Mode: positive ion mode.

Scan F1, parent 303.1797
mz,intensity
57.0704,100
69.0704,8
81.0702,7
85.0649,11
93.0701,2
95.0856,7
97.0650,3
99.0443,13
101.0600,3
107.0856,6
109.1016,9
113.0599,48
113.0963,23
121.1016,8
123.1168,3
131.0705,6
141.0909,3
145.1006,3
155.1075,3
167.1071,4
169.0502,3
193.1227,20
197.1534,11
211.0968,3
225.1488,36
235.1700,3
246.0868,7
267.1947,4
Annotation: Ion C15H27O6+, likely [M+H]+ of C15H26O6; structure open. (p = 0.95). Elutes at 206 s.
Peaks:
m/z 57.0704 C4H9+
m/z 69.0704 C5H9+
m/z 81.0702 C6H9+
m/z 85.0649 C5H9O+
m/z 95.0856 C7H11+
m/z 99.0443 C5H7O2+
m/z 107.0856 C8H11+
m/z 109.1016 C8H13+
m/z 113.0599 C6H9O2+
m/z 113.0963 C7H13O+
m/z 121.1016 C9H13+
m/z 131.0705 C6H11O3+
m/z 193.1227 C12H17O2+
m/z 197.1534 C12H21O2+
m/z 225.1488 C13H21O3+ loss of C2H6O3

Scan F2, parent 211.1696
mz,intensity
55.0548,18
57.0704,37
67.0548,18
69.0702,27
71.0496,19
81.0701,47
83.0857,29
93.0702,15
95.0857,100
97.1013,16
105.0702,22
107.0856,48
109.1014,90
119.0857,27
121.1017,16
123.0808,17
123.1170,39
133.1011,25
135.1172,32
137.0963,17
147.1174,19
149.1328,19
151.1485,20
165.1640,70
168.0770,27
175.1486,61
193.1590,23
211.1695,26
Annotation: Composition C13H23O2+; not identified further. (p = 1.00). Elutes at 207 s.
Peaks:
m/z 55.0548 C4H7+
m/z 57.0704 C4H9+
m/z 67.0548 C5H7+
m/z 69.0702 C5H9+
m/z 71.0496 C4H7O+
m/z 81.0701 C6H9+
m/z 83.0857 C6H11+
m/z 93.0702 C7H9+
m/z 95.0857 C7H11+
m/z 97.1013 C7H13+
m/z 105.0702 C8H9+
m/z 107.0856 C8H11+
m/z 109.1014 C8H13+
m/z 121.1017 C9H13+ loss of C4H10O2
m/z 123.0808 C8H11O+ loss of C5H12O
m/z 123.1170 C9H15+ loss of C4H8O2
m/z 133.1011 C10H13+ loss of C3H10O2
m/z 135.1172 C10H15+ loss of C3H8O2
m/z 137.0963 C9H13O+ loss of C4H10O
m/z 147.1174 C11H15+ loss of C2H8O2
m/z 149.1328 C11H17+ loss of C2H6O2
m/z 151.1485 C11H19+ loss of C2H4O2
m/z 165.1640 C12H21+ loss of CH2O2
m/z 175.1486 C13H19+ loss of 2 H2O
m/z 193.1590 C13H21O+ loss of H2O
m/z 211.1695 C13H23O2+ precursor

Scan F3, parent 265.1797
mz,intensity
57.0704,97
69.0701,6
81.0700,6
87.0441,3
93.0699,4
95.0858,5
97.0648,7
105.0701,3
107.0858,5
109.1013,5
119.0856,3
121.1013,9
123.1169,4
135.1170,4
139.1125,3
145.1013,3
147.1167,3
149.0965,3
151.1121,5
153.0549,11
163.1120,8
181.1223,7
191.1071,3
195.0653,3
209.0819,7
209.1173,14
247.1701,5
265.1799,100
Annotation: Ion C16H25O3+, likely [M+H]+ of C16H24O3; structure open. (p = 0.77). Elutes at 210 s.
Peaks:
m/z 57.0704 C4H9+
m/z 69.0701 C5H9+
m/z 81.0700 C6H9+
m/z 95.0858 C7H11+
m/z 97.0648 C6H9O+
m/z 107.0858 C8H11+
m/z 109.1013 C8H13+
m/z 121.1013 C9H13+
m/z 123.1169 C9H15+
m/z 135.1170 C10H15+
m/z 151.1121 C10H15O+
m/z 153.0549 C8H9O3+
m/z 163.1120 C11H15O+
m/z 181.1223 C11H17O2+ loss of C5H8O
m/z 209.1173 C12H17O3+ loss of C4H8
m/z 247.1701 C16H23O2+ loss of H2O
m/z 265.1799 C16H25O3+ precursor

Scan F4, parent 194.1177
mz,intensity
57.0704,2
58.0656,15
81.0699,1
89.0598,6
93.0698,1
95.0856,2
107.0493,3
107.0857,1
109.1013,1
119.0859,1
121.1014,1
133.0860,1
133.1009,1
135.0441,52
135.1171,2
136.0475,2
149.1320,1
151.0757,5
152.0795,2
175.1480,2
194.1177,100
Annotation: Composition C11H16NO2+; not identified further. (p = 1.00). Elutes at 213 s.
Chance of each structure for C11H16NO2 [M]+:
(4-carboxyphenyl)methyl-trimethylazanium, C[N+](C)(C)Cc1ccc(C(=O)O)cc1 0.30
other 0.70
Peaks:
m/z 57.0704 C4H9+
m/z 58.0656 C3H8N+
m/z 95.0856 C7H11+ loss of C4H5NO2
m/z 107.0493 C7H7O+ loss of C4H9NO
m/z 135.0441 C8H7O2+ loss of C3H9N
m/z 151.0757 C9H11O2+ loss of C2H5N
m/z 194.1177 C11H16NO2+ precursor

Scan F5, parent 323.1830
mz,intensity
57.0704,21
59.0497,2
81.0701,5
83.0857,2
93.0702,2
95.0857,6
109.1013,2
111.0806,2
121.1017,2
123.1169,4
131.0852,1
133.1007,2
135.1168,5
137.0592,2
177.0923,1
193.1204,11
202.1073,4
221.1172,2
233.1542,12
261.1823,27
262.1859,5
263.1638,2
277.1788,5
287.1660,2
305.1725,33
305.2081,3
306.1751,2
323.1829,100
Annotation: Ion C16H28NaO5+, likely [M+Na]+ of C16H28O5; structure open. (p = 0.97). Elutes at 214 s.
Peaks:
m/z 57.0704 C4H9+
m/z 59.0497 C3H7O+
m/z 81.0701 C6H9+
m/z 83.0857 C6H11+
m/z 93.0702 C7H9+
m/z 95.0857 C7H11+
m/z 109.1013 C8H13+
m/z 111.0806 C7H11O+
m/z 121.1017 C9H13+
m/z 123.1169 C9H15+
m/z 131.0852 C10H11+
m/z 133.1007 C10H13+
m/z 135.1168 C10H15+
m/z 137.0592 C8H9O2+
m/z 193.1204 C10H18NaO2+
m/z 221.1172 C13H17O3+
m/z 233.1542 C15H21O2+ loss of CH7NaO3
m/z 261.1823 C15H26NaO2+ loss of CH2O3
m/z 263.1638 C16H23O3+ loss of H5NaO2
m/z 277.1788 C15H26NaO3+ loss of CH2O2
m/z 305.1725 C16H26NaO4+ loss of H2O
m/z 323.1829 C16H28NaO5+ precursor

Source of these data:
Source given for the study: environmental samples
Instrument: Q Exactive
Preparation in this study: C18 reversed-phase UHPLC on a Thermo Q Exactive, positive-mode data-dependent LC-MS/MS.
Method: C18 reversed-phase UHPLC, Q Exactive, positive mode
Title: EMP 500 Metabolomics
Keywords: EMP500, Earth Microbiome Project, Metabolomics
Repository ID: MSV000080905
